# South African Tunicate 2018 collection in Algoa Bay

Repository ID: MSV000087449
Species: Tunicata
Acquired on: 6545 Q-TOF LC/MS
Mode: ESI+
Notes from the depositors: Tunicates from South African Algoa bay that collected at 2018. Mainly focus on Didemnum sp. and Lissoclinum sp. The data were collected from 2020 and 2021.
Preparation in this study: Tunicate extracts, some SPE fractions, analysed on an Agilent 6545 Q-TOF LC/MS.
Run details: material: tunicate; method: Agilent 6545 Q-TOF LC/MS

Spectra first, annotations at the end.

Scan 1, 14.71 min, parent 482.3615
strong (>30%): 104.106 [C5H14NO+] 482.359 [C24H53NO6P+ (precursor)]
medium (5-30%): 86.097 [C5H12N+] 105.107
Scan 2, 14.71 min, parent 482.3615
strong (>30%): 104.106 [C5H14NO+]
medium (5-30%): 60.081 [C3H10N+] 71.083 86.096 [C5H12N+] 88.074 89.059 105.069 105.111 124.999 [C2H6O4P+] 166.061 184.072 [C5H15NO4P+] 185.077 342.876
weak (<5%): 75.043 [C3H7O2+]
Scan 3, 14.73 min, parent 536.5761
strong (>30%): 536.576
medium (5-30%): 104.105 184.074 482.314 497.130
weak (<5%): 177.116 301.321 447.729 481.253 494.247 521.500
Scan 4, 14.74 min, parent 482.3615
strong (>30%): 104.106 [C5H14NO+]
medium (5-30%): 86.097 [C5H12N+] 105.111 124.998 184.073 [C5H15NO4P+] 441.804 482.361 [C24H53NO6P+ (precursor)]
weak (<5%): 57.071
Scan 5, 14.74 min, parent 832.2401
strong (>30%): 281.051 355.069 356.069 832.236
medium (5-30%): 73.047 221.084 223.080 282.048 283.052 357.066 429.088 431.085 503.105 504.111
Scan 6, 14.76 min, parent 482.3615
strong (>30%): 104.107 [C5H14NO+] 482.360 [C24H53NO6P+ (precursor)]
medium (5-30%): 57.033 60.080 [C3H10N+] 86.094 105.111 124.997 184.073 [C5H15NO4P+] 187.184
Scan 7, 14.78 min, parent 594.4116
strong (>30%): 106.050
medium (5-30%): 57.071 60.043 81.069 [C6H9+] 83.086 [C6H11+] 97.100 [C7H13+] 125.131 155.010 [C3H8O5P+] 156.010 173.019 210.233 265.163 507.382 508.382
Scan 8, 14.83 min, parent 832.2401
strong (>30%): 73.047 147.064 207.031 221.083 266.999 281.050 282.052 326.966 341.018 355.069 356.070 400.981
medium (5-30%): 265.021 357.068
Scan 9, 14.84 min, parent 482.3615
strong (>30%): 104.106 [C5H14NO+] 482.360 [C24H53NO6P+ (precursor)]
medium (5-30%): 58.066 86.095 105.111 106.112 184.072 [C5H15NO4P+] 446.209
weak (<5%): 75.042 153.052
Scan 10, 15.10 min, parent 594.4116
strong (>30%): 106.050 155.010 [C3H8O5P+]
medium (5-30%): 60.044 69.069 [C5H9+] 84.087 87.044 [C4H7O2+] 88.039 121.102 151.145 293.149 [C13H26O5P+] 391.401 461.735 507.381 [C27H56O6P+] 594.414 [C30H61NO8P+ (precursor)]

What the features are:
1 (482.3615): [M+H]+ of LPC O-16:0, C24H52NO6P; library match, given at the level the spectrum supports.
2 (482.3615): Level 3: C24H52NO6P | [M+H]+ | LPC O-16:0 or isomer.
3 (536.5761): Unknown.
4 (482.3615): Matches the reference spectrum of LPC O-16:0: C24H52NO6P, ion [M+H]+.
5 (832.2401): No annotation.
6 (482.3615): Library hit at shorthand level: LPC O-16:0 | C24H52NO6P | [M+H]+. Class: ether lysophosphatidylcholine.
7 (594.4116): Ion formula C30H61NO8P+; adduct and structure open. Likely class: Glycerophospholipids. Confidence 0.93.
8 (832.2401): Unknown.
9 (482.3615): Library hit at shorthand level: LPC O-16:0 | C24H52NO6P | [M+H]+. Compound class: ether lysophosphatidylcholine.
10 (594.4116): Ion formula C30H61NO8P+; adduct and structure open. Likely class: Glycerophospholipids. Confidence 0.90.
